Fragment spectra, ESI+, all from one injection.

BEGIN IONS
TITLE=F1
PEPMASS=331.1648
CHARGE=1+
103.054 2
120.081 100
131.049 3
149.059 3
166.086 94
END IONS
Ion formula C18H23N2O4+; adduct and structure open. Confidence 1.00. RT = 3.4 min CE 32.
Annotated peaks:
120.081 = C8H10N+
166.086 = C9H12NO2+ (C9H11NO2 lost)

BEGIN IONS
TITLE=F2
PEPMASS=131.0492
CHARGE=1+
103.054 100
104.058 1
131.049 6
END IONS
Ion formula C9H7O+; adduct and structure open. Confidence 0.99. RT = 3.4 min CE 32.
Chance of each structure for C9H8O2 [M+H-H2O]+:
Cinnamic acid, O=C(O)C=Cc1ccccc1 0.30
none of these 0.70
Annotated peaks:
103.054 = C8H7+ (CO lost)
131.049 = C9H7O+ (precursor)

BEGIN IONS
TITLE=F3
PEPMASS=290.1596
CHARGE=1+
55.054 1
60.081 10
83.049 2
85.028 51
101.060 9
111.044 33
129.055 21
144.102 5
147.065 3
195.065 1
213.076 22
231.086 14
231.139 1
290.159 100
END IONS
[M+H]+ of CAR 6:1;O2, C13H23NO6; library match, given at the level the spectrum supports. RT = 3.5 min CE 32.
Annotated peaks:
55.054 = C4H7+
60.081 = C3H10N+
83.049 = C5H7O+
85.028 = C4H5O2+
101.060 = C5H9O2+ (C8H15NO4 lost)
111.044 = C6H7O2+ (C7H17NO4 lost)
129.055 = C6H9O3+ (C7H15NO3 lost)
144.102 = C7H14NO2+ (C6H10O4 lost)
195.065 = C10H11O4+ (C3H13NO2 lost)
213.076 = C10H13O5+ (C3H11NO lost)
231.086 = C10H15O6+ (C3H9N lost)
290.159 = C13H24NO6+ (precursor)

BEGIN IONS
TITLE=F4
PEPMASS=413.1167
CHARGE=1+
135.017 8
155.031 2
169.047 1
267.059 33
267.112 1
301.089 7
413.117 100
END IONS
C15H22N2NaO10+; most likely C15H22N2O10 as [M+Na]+. No structure assigned. Confidence 0.99. RT = 3.5 min CE 32.
Annotated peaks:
135.017 = C4H4N2NaO2+
155.031 = C5H8NaO4+
267.059 = C9H12N2NaO6+ (C6H10O4 lost)
413.117 = C15H22N2NaO10+ (precursor)

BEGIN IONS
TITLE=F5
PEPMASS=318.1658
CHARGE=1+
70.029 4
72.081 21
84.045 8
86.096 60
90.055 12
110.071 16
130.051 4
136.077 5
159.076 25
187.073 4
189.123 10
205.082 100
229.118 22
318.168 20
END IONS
C13H24N3O6+; most likely C13H23N3O6 as [M+H]+. No structure assigned. Confidence 0.95. RT = 3.5 min CE 32.
Chance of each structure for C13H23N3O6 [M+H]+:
Leu-Asp-Ala, CC(C)CC(N)C(=O)NC(CC(=O)O)C(=O)NC(C)C(=O)O 0.07
Ile-Asp-Ala, CCC(C)C(N)C(=O)NC(CC(=O)O)C(=O)NC(C)C(=O)O 0.07
none of these 0.86
Annotated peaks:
72.081 = C4H10N+
84.045 = C4H6NO+
86.096 = C5H12N+
90.055 = C3H8NO2+
110.071 = C5H8N3+
136.077 = C8H10NO+ (C5H14N2O5 lost)
159.076 = C6H11N2O3+ (C7H13NO3 lost)
189.123 = C8H17N2O3+ (C5H7NO3 lost)
205.082 = C7H13N2O5+ (C6H11NO lost)
229.118 = C10H17N2O4+ (C3H7NO2 lost)
318.168 = C13H24N3O6+ (precursor)

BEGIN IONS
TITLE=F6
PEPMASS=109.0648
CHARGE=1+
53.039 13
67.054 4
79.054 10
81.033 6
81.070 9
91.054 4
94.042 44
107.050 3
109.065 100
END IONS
C7H9O+; most likely C7H8O as [M+H]+. No structure assigned. Confidence 0.93. RT = 3.4 min CE 32.
Chance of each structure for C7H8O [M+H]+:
O-Cresol, Cc1ccccc1O 0.40
p-cresol, Cc1ccc(O)cc1 0.06
Cc1cccc(O)c1 0.04
none of these 0.50
Annotated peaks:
53.039 = C4H5+ (C3H4O lost)
67.054 = C5H7+ (C2H2O lost)
79.054 = C6H7+ (CH2O lost)
81.033 = C5H5O+ (C2H4 lost)
81.070 = C6H9+ (CO lost)
91.054 = C7H7+ (H2O lost)
94.042 = C6H6O+•
109.065 = C7H9O+ (precursor)

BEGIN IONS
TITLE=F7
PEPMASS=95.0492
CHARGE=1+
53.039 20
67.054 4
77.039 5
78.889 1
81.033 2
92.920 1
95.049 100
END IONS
Ion formula C6H7O+; adduct and structure open. Confidence 1.00. RT = 3.4 min CE 32.
Annotated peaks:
53.039 = C4H5+ (C2H2O lost)
67.054 = C5H7+ (CO lost)
77.039 = C6H5+ (H2O lost)
81.033 = C5H5O+ (CH2 lost)
95.049 = C6H7O+ (precursor)

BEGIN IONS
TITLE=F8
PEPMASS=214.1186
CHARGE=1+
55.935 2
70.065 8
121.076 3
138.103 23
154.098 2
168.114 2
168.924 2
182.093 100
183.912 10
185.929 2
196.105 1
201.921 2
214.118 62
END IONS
C9H16N3O3+; most likely C9H15N3O3 as [M+H]+. No structure assigned. Likely class: Carboxylic acids and derivatives. Confidence 0.83. RT = 3.5 min CE 32.
Annotated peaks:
70.065 = C4H8N+ (C5H8N2O3 lost)
138.103 = C7H12N3+ (C2H4O3 lost)
182.093 = C8H12N3O2+ (CH4O lost)
214.118 = C9H16N3O3+ (precursor)

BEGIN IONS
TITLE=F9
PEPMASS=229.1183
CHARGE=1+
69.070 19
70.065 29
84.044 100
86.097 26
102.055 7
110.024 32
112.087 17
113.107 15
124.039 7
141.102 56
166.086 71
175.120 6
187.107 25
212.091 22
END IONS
Ion formula C10H17N2O4+; adduct and structure open. Likely class: Carboxylic acids and derivatives. Confidence 1.00. RT = 3.5 min CE 32.
Chance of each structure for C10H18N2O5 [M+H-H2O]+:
Asp-Ile, CCC(C)C(NC(=O)C(N)CC(=O)O)C(=O)O 0.24
aspartylleucine, CC(C)CC(NC(=O)C(N)CC(=O)O)C(=O)O 0.03
none of these 0.73
Annotated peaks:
69.070 = C5H9+ (C5H8N2O4 lost)
70.065 = C4H8N+ (C6H9NO4 lost)
84.044 = C4H6NO+ (C6H11NO3 lost)
86.097 = C5H12N+ (C5H5NO4 lost)
102.055 = C4H8NO2+ (C6H9NO2 lost)
110.024 = C5H4NO2+ (C5H13NO2 lost)
113.107 = C6H13N2+ (C4H4O4 lost)
124.039 = C6H6NO2+ (C4H11NO2 lost)
141.102 = C7H13N2O+ (C3H4O3 lost)
166.086 = C9H12NO2+ (CH5NO2 lost)
187.107 = C8H15N2O3+ (C2H2O lost)
212.091 = C10H14NO4+ (NH3 lost)

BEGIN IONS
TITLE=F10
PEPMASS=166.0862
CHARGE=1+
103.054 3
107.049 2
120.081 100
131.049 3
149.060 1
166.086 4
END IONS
Level 2: Phenylalanine | C9H11NO2 | [M+H]+ | NC(Cc1ccccc1)C(=O)O. RT = 3.4 min CE 32.
Annotated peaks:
103.054 = C8H7+ (CH5NO2 lost)
107.049 = C7H7O+ (C2H5NO lost)
120.081 = C8H10N+ (CH2O2 lost)
131.049 = C9H7O+ (H2O + NH3 lost)
149.060 = C9H9O2+ (NH3 lost)
166.086 = C9H12NO2+ (precursor)

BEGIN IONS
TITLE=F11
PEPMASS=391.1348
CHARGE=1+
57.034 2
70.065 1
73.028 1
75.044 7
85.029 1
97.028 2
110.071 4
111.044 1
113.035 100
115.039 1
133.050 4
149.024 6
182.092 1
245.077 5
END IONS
C15H23N2O10+; most likely C15H22N2O10 as [M+H]+. No structure assigned. Confidence 0.96. RT = 3.5 min CE 32.
Annotated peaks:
75.044 = C3H7O2+
113.035 = C4H5N2O2+
149.024 = C8H5O3+
245.077 = C9H13N2O6+ (C6H10O4 lost)

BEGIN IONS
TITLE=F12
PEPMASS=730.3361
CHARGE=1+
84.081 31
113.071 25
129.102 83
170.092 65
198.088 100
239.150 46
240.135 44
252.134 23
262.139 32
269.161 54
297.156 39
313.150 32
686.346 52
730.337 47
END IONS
Formula only (level 4): C38H44FN7O7, [M+H]+. RT = 3.4 min CE 32.
Annotated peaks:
84.081 = C5H10N+
113.071 = C5H9N2O+
129.102 = C6H13N2O+
170.092 = C7H12N3O2+
252.134 = C12H18N3O3+
262.139 = C10H20N3O5+
269.161 = C12H21N4O3+
313.150 = C13H21N4O5+
686.346 = C37H45FN7O5+ (CO2 lost)
730.337 = C38H45FN7O7+ (precursor)

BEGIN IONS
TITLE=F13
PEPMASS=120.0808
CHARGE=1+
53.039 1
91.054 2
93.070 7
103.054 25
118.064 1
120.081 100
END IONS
Ion formula C8H10N+; adduct and structure open. Possibly formed in the source. Confidence 1.00. RT = 3.4 min CE 32.
Annotated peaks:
91.054 = C7H7+ (CH3N lost)
93.070 = C7H9+ (HCN lost)
103.054 = C8H7+ (NH3 lost)
120.081 = C8H10N+ (precursor)

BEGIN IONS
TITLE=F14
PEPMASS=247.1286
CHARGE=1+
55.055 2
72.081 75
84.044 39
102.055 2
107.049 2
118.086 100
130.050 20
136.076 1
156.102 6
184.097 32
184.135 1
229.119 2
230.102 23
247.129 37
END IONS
Ion formula C10H19N2O5+; adduct and structure open. Confidence 1.00. RT = 3.4 min CE 32.
Annotated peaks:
72.081 = C4H10N+ (C6H9NO5 lost)
84.044 = C4H6NO+ (C6H13NO4 lost)
118.086 = C5H12NO2+ (C5H7NO3 lost)
130.050 = C5H8NO3+ (C5H11NO2 lost)
156.102 = C8H14NO2+ (C2H5NO3 lost)
184.097 = C9H14NO3+ (CH5NO2 lost)
230.102 = C10H16NO5+ (NH3 lost)
247.129 = C10H19N2O5+ (precursor)

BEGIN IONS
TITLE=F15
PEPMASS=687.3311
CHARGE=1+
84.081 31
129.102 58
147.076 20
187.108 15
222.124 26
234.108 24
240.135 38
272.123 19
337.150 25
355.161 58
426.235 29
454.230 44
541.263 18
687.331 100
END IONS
Ion formula C28H47N8O12+; adduct and structure open. Confidence 0.91. RT = 3.5 min CE 32.
Annotated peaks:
84.081 = C5H10N+
129.102 = C6H13N2O+
147.076 = C5H11N2O3+
187.108 = C8H15N2O3+
222.124 = C11H16N3O2+
234.108 = C8H16N3O5+
240.135 = C11H18N3O3+
687.331 = C28H47N8O12+ (precursor)

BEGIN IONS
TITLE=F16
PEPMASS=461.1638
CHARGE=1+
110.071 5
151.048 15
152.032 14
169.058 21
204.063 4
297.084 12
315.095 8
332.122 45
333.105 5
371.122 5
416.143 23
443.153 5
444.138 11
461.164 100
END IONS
C19H26N4NaO8+; most likely C19H26N4O8 as [M+Na]+. No structure assigned. Confidence 1.00. RT = 3.4 min CE 32.
Chance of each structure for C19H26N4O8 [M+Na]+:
NC(=O)CCC(NC(=O)C(Cc1ccc(O)cc1)NC(=O)CCC(N)C(=O)O)C(=O)O (in silico) 0.11
Glu-Tyr-Gln, NC(=O)CCC(NC(=O)C(Cc1ccc(O)cc1)NC(=O)C(N)CCC(=O)O)C(=O)O 0.05
none of these 0.84
Annotated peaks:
110.071 = C5H8N3+
151.048 = C5H8N2NaO2+
152.032 = C5H7NNaO3+
169.058 = C5H10N2NaO3+
204.063 = C9H11NNaO3+
297.084 = C14H14N2NaO4+ (C5H12N2O4 lost)
332.122 = C14H19N3NaO5+ (C5H7NO3 lost)
333.105 = C11H17N4O8+ (C8H9Na lost)
371.122 = C17H20N2NaO6+ (C2H6N2O2 lost)
416.143 = C18H23N3NaO7+ (CH3NO lost)
443.153 = C19H24N4NaO7+ (H2O lost)
444.138 = C19H23N3NaO8+ (NH3 lost)
461.164 = C19H26N4NaO8+ (precursor)

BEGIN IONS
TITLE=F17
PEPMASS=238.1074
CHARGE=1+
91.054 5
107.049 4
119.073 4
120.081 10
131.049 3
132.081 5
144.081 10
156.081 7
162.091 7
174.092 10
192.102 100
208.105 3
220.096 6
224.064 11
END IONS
C12H16NO4+; most likely C12H15NO4 as [M+H]+. No structure assigned. Confidence 0.90. RT = 3.5 min CE 32.
Chance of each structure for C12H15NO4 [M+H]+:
O=CC(CO)NC(Cc1ccccc1)C(=O)O (in silico) 0.12
none of these 0.88
Annotated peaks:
91.054 = C7H7+ (C5H9NO4 lost)
120.081 = C8H10N+ (C4H6O4 lost)
132.081 = C9H10N+ (C3H6O4 lost)
144.081 = C10H10N+ (C2H6O4 lost)
156.081 = C11H10N+ (CH6O4 lost)
162.091 = C10H12NO+ (C2H4O3 lost)
174.092 = C11H12NO+ (CH2O2 + H2O lost)
192.102 = C11H14NO2+ (CH2O2 lost)
220.096 = C12H14NO3+ (H2O lost)

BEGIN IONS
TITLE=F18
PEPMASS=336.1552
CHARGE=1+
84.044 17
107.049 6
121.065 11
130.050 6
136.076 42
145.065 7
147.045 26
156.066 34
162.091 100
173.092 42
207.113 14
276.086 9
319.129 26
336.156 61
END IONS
Ion formula C16H22N3O5+; adduct and structure open. Confidence 0.99. RT = 3.6 min CE 32.
Annotated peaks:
84.044 = C4H6NO+
107.049 = C7H7O+
121.065 = C8H9O+
130.050 = C5H8NO3+
136.076 = C8H10NO+
145.065 = C10H9O+ (C6H13N3O4 lost)
147.045 = C9H7O2+ (C7H15N3O3 lost)
156.066 = C7H10NO3+ (C9H12N2O2 lost)
162.091 = C10H12NO+ (C6H10N2O4 lost)
173.092 = C7H13N2O3+ (C9H9NO2 lost)
207.113 = C11H15N2O2+ (C5H7NO3 lost)
276.086 = C14H14NO5+ (C2H8N2 lost)
319.129 = C16H19N2O5+ (NH3 lost)
336.156 = C16H22N3O5+ (precursor)

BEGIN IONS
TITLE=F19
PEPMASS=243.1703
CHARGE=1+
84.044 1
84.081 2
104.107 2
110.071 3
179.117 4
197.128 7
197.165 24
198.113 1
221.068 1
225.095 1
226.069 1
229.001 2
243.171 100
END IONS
Ion formula C12H23N2O3+; adduct and structure open. Confidence 0.98. RT = 3.5 min CE 32.
Annotated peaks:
84.081 = C5H10N+ (C7H13NO3 lost)
104.107 = C5H14NO+ (C7H9NO2 lost)
179.117 = C10H15N2O+ (C2H8O2 lost)
197.128 = C10H17N2O2+ (C2H6O lost)
197.165 = C11H21N2O+ (CH2O2 lost)
243.171 = C12H23N2O3+ (precursor)

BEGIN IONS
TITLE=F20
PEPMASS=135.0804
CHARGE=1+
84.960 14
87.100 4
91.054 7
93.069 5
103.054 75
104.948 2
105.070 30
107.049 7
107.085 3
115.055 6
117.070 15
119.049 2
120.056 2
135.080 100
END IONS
Ion formula C9H11O+; adduct and structure open. Confidence 1.00. RT = 3.4 min CE 32.
Annotated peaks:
91.054 = C7H7+ (C2H4O lost)
93.069 = C7H9+ (C2H2O lost)
103.054 = C8H7+ (CH4O lost)
105.070 = C8H9+ (CH2O lost)
107.049 = C7H7O+ (C2H4 lost)
107.085 = C8H11+ (CO lost)
117.070 = C9H9+ (H2O lost)
135.080 = C9H11O+ (precursor)

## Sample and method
Organism or sample type: Homo sapiens
Instrument: Thermo Q Exactive HF-X Orbitrap
Preparation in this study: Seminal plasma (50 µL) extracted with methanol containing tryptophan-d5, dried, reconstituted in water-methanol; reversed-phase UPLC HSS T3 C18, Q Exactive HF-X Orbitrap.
Material: seminal plasma
Birth outcome: Not-live birth
Clinical group: low semen quality
Sample: seminal quality: LSQ
Study: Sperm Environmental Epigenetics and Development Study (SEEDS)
